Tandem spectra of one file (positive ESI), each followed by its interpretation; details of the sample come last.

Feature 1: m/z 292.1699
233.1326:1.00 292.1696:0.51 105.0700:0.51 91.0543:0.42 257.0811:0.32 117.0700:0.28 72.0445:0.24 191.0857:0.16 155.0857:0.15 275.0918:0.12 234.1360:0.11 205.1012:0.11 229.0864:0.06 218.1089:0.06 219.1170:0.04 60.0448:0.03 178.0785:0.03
Ion C20H22NO+, likely [M+H]+ of C20H21NO; structure open. Likely class: Dibenzocycloheptenes. Confidence 0.96. RT = 5.9 min.
Fragment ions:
- 72.0445 C3H6NO+
- 91.0543 C7H7+
- 105.0700 C8H9+
- 117.0700 C9H9+
- 155.0857 C12H11+
- 191.0857 C15H11+
- 205.1012 C16H13+ loss of C4H9NO
- 219.1170 C17H15+ loss of C3H7NO
- 233.1326 C18H17+ loss of C2H5NO
- 292.1696 C20H22NO+ precursor
Chance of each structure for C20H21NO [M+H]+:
- CN(C=O)CCC=C1c2ccccc2CCc2ccccc21 0.28
- CC(=O)NCCC=C1c2ccccc2CCc2ccccc21 (in silico) 0.05
- something else 0.67

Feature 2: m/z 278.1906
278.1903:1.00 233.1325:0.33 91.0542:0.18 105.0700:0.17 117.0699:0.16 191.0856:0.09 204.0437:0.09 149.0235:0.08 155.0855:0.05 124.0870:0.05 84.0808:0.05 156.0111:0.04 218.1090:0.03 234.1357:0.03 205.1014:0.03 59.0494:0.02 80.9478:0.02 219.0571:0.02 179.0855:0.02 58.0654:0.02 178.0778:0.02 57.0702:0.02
Ion formula C20H24N+; adduct and structure open. Confidence 1.00. RT = 5.9 min.
Fragment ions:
- 57.0702 C4H9+
- 58.0654 C3H8N+
- 84.0808 C5H10N+
- 91.0542 C7H7+
- 105.0700 C8H9+
- 117.0699 C9H9+
- 155.0855 C12H11+
- 179.0855 C14H11+ loss of C6H13N
- 191.0856 C15H11+ loss of C5H13N
- 205.1014 C16H13+ loss of C4H11N
- 218.1090 C17H14+•
- 233.1325 C18H17+ loss of C2H7N
- 278.1903 C20H24N+ precursor

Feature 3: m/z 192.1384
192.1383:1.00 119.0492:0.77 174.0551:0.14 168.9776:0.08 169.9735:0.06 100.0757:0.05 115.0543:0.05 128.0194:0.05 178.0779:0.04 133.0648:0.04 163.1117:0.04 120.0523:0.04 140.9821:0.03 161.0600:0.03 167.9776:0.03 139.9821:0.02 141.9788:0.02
Ion formula C12H18NO+; adduct and structure open. Confidence 1.00. RT = 4.7 min.
Fragment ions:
- 100.0757 C5H10NO+ loss of C7H8
- 115.0543 C9H7+ loss of C3H11NO
- 119.0492 C8H7O+ loss of C4H11N
- 133.0648 C9H9O+ loss of C3H9N
- 163.1117 C11H15O+ loss of CH3N
- 192.1383 C12H18NO+ precursor

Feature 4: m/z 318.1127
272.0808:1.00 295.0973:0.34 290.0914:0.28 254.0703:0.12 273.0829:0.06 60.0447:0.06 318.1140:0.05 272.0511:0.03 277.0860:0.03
No confident match or formula. RT = 6.2 min

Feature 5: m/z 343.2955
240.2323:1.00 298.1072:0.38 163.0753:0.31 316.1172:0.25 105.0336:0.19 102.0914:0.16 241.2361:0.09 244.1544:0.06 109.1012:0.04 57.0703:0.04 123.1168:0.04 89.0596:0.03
Ion formula C19H39N2O3+; adduct and structure open. Likely class: Carboxylic acids and derivatives. Confidence 1.00. RT = 5.2 min.
Fragment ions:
- 102.0914 C5H12NO+
- 105.0336 C7H5O+
- 109.1012 C8H13+
- 163.0753 C10H11O2+
- 240.2323 C15H30NO+

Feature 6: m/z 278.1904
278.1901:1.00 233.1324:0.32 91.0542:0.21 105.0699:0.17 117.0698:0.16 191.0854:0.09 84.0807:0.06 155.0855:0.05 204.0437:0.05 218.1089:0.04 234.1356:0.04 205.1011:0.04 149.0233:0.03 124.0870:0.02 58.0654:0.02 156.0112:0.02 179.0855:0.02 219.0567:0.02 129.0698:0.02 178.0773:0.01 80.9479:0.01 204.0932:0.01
Ion formula C20H24N+; adduct and structure open. Confidence 1.00. RT = 5.2 min.
Fragment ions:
- 58.0654 C3H8N+
- 84.0807 C5H10N+
- 91.0542 C7H7+
- 105.0699 C8H9+
- 117.0698 C9H9+
- 129.0698 C10H9+
- 155.0855 C12H11+
- 179.0855 C14H11+ loss of C6H13N
- 191.0854 C15H11+ loss of C5H13N
- 205.1011 C16H13+ loss of C4H11N
- 218.1089 C17H14+•
- 233.1324 C18H17+ loss of C2H7N
- 278.1901 C20H24N+ precursor

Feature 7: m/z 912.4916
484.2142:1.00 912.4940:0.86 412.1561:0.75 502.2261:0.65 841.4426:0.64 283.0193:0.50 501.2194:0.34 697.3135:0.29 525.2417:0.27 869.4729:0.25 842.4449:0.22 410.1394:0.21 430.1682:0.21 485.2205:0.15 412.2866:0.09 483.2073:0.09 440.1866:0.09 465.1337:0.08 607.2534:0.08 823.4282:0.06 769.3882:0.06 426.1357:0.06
No confident match or formula. RT = 6.0 min

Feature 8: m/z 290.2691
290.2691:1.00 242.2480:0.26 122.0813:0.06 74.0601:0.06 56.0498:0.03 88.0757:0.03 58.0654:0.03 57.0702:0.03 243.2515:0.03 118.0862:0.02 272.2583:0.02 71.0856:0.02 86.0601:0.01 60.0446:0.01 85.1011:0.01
Ion formula C16H36NO3+; adduct and structure open. Confidence 0.99. RT = 5.3 min.
Fragment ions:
- 56.0498 C3H6N+
- 57.0702 C4H9+
- 58.0654 C3H8N+
- 71.0856 C5H11+
- 74.0601 C3H8NO+
- 86.0601 C4H8NO+
- 88.0757 C4H10NO+
- 118.0862 C5H12NO2+
- 122.0813 C4H12NO3+
- 242.2480 C15H32NO+ loss of CH4O2
- 272.2583 C16H34NO2+ loss of H2O
- 290.2691 C16H36NO3+ precursor

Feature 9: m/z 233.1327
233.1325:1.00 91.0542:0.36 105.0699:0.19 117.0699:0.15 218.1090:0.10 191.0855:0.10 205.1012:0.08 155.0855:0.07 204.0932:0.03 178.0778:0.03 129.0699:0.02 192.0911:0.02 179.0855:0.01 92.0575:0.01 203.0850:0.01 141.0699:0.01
Ion formula C18H17+; adduct and structure open. Possibly formed in the source. Confidence 1.00. RT = 4.7 min.
Fragment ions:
- 91.0542 C7H7+
- 105.0699 C8H9+
- 117.0699 C9H9+
- 129.0699 C10H9+
- 155.0855 C12H11+ loss of C6H6
- 191.0855 C15H11+ loss of C3H6
- 205.1012 C16H13+ loss of C2H4
- 218.1090 C17H14+•
- 233.1325 C18H17+ precursor

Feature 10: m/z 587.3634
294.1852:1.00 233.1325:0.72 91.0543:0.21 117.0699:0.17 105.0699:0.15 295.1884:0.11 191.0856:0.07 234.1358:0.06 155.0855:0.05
Ion formula C40H47N2O2+; adduct and structure open. Confidence 0.99. RT = 4.7 min.
Fragment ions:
- 91.0543 C7H7+
- 105.0699 C8H9+
- 117.0699 C9H9+
- 155.0855 C12H11+
- 191.0856 C15H11+
- 233.1325 C18H17+
- 294.1852 C20H24NO+

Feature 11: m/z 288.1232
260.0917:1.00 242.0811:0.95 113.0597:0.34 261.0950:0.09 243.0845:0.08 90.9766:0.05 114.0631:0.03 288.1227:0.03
Ion C16H18NO4+, likely [M+H]+ of C16H17NO4; structure open. Confidence 0.96. RT = 5.1 min.
Fragment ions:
- 113.0597 C6H9O2+
- 242.0811 C14H12NO3+ loss of C2H6O
- 260.0917 C14H14NO4+ loss of C2H4
- 288.1227 C16H18NO4+ precursor

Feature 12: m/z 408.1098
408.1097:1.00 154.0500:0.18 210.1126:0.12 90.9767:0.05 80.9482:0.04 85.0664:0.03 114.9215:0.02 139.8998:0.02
Ion C18H19N5NaO3S+, likely [M+Na]+ of C18H19N5O3S; structure open. Another ion of the same compound would help confirm this. Confidence 0.93. RT = 5.3 min.
Fragment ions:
- 154.0500 C7H8NO3+
- 210.1126 C11H16NO3+
- 408.1097 C18H19N5NaO3S+ precursor

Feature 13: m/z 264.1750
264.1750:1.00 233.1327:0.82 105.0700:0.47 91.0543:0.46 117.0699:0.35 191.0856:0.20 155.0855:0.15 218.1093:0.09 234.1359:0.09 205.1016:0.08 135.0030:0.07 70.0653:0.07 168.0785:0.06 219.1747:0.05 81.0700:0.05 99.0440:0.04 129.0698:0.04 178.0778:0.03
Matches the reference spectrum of Nortriptyline. Formula C19H21N, ion [M+H]+, structure CNCCC=C1c2ccccc2CCc2ccccc21. A positional isomer or stereoisomer could give the same spectrum. RT = 4.7 min.
Fragment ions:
- 70.0653 C4H8N+
- 91.0543 C7H7+ benzyl/tropylium
- 105.0700 C8H9+
- 117.0699 C9H9+
- 129.0698 C10H9+
- 155.0855 C12H11+
- 191.0856 C15H11+ loss of C4H11N
- 205.1016 C16H13+ loss of C3H9N
- 218.1093 C17H14+•
- 233.1327 C18H17+ loss of CH5N
- 264.1750 C19H22N+ precursor

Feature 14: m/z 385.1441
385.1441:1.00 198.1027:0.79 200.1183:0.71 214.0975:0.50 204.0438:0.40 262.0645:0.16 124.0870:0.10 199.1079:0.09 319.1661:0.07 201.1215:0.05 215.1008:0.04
Ion C18H21N6O2S+, likely [M+H]+ of C18H20N6O2S; structure open. Confidence 0.99. RT = 4.4 min.
Fragment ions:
- 124.0870 C6H10N3+
- 200.1183 C12H14N3+
- 214.0975 C12H12N3O+
- 262.0645 C12H12N3O2S+
- 319.1661 C18H19N6+ loss of H2O2S
- 385.1441 C18H21N6O2S+ precursor
Chance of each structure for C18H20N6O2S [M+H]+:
- Cc1cc(C)nc(Nc2ccc(S(=O)(=O)Nc3nc(C)cc(C)n3)cc2)n1 (in silico) 0.23
- something else 0.77

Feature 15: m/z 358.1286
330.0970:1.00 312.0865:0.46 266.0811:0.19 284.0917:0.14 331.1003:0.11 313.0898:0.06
Ion C19H20NO6+, likely [M+H]+ of C19H19NO6; structure open. Confidence 0.88. RT = 4.5 min.
Fragment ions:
- 266.0811 C16H12NO3+ loss of C3H8O3
- 284.0917 C16H14NO4+ loss of C3H6O2
- 312.0865 C17H14NO5+ loss of C2H6O
- 330.0970 C17H16NO6+ loss of C2H4
Chance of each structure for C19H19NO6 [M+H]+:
- CCOC(=O)c1cn2c(cc1=O)-c1cc3c(cc1CC2)OCC(O)CO3 0.10
- something else 0.90

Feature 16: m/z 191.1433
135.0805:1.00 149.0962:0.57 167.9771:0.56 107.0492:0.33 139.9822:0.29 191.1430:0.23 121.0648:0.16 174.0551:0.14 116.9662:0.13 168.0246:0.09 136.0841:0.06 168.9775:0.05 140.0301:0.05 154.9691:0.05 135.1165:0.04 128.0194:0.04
Ion formula C13H19O+; adduct and structure open. Confidence 0.99. RT = 5.5 min.
Fragment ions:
- 107.0492 C7H7O+ loss of C6H12
- 121.0648 C8H9O+ loss of C5H10
- 135.0805 C9H11O+ loss of C4H8
- 135.1165 C10H15+ loss of C3H4O
- 149.0962 C10H13O+ loss of C3H6
- 191.1430 C13H19O+ precursor

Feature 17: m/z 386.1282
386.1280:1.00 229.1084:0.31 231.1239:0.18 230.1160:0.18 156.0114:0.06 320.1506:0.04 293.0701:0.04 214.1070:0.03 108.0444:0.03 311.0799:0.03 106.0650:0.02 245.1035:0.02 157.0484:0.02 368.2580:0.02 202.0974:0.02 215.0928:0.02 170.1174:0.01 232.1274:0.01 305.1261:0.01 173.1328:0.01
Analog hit: Sulfapyrazole | Cc1cc(NS(=O)(=O)c2ccc(N)cc2)n(-c2ccccc2)n1 | [M+H]+ | delta +57.0215 | +C2H3NO. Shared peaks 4, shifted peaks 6. That gives C18H19N5O3S ([M+H]+). The formula is firmer than the structure. RT = 5.3 min.
Fragment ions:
- 106.0650 C7H8N+
- 108.0444 C6H6NO+
- 156.0114 C6H6NO2S+
- 202.0974 C11H12N3O+
- 215.0928 C11H11N4O+
- 229.1084 C12H13N4O+
- 230.1160 C12H14N4O+•
- 231.1239 C12H15N4O+
- 293.0701 C12H13N4O3S+ loss of C6H7N
- 386.1280 C18H20N5O3S+ precursor

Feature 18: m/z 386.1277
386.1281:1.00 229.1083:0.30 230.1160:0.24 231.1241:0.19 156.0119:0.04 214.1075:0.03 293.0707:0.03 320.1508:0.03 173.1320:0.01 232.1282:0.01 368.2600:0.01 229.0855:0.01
Ion C18H20N5O3S+, likely [M+H]+ of C18H19N5O3S; structure open. Likely class: Benzene and substituted derivatives. Confidence 0.99. RT = 4.7 min.
Fragment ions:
- 156.0119 C6H6NO2S+
- 173.1320 C13H17+
- 229.1083 C12H13N4O+
- 230.1160 C12H14N4O+•
- 231.1241 C12H15N4O+
- 293.0707 C12H13N4O3S+ loss of C6H7N
- 320.1508 C18H18N5O+ loss of H2O2S
- 386.1281 C18H20N5O3S+ precursor
Chance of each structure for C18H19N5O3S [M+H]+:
- Nc1ccc(S(=O)(=O)Nc2nc3ccccc3nc2N2CCOCC2)cc1 0.11
- something else 0.89

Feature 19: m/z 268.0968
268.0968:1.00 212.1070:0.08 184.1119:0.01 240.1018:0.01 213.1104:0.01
Ion formula C16H14NO3+; adduct and structure open. Confidence 0.99. RT = 5.7 min.
Fragment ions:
- 184.1119 C13H14N+ loss of C3O3
- 212.1070 C14H14NO+ loss of C2O2
- 240.1018 C15H14NO2+ loss of CO
- 268.0968 C16H14NO3+ precursor
Chance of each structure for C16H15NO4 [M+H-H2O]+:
- Coumarin 343, O=C(O)c1cc2cc3c4c(c2oc1=O)CCCN4CCC3 0.30
- something else 0.70

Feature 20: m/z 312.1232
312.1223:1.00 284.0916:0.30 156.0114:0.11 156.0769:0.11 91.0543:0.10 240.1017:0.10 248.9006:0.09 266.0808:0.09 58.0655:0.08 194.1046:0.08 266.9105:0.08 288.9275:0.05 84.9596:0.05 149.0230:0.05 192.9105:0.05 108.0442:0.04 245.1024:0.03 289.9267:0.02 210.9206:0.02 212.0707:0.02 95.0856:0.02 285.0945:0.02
Ion formula C18H18NO4+; adduct and structure open. Confidence 0.96. RT = 4.5 min.
Fragment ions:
- 58.0655 C3H8N+
- 91.0543 C7H7+
- 95.0856 C7H11+
- 108.0442 C6H6NO+
- 149.0230 C8H5O3+
- 212.0707 C13H10NO2+
- 240.1017 C15H14NO2+ loss of C3H4O2
- 266.0808 C16H12NO3+ loss of C2H6O
- 284.0916 C16H14NO4+ loss of C2H4
- 312.1223 C18H18NO4+ precursor

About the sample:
MS platform: Q Exactive
Study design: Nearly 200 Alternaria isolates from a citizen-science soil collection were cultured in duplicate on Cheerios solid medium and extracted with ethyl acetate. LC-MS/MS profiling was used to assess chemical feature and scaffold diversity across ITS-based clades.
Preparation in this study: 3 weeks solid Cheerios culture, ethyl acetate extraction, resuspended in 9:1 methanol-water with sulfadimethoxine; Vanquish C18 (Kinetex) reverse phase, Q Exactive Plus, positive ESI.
Run details: method: C18 reverse phase, positive ESI, Q Exactive; run type: standard; extract: ethyl acetate
Data set: Chemical and Genetic Fungal Diversity
Keywords: LCMS, ALTERNARIA
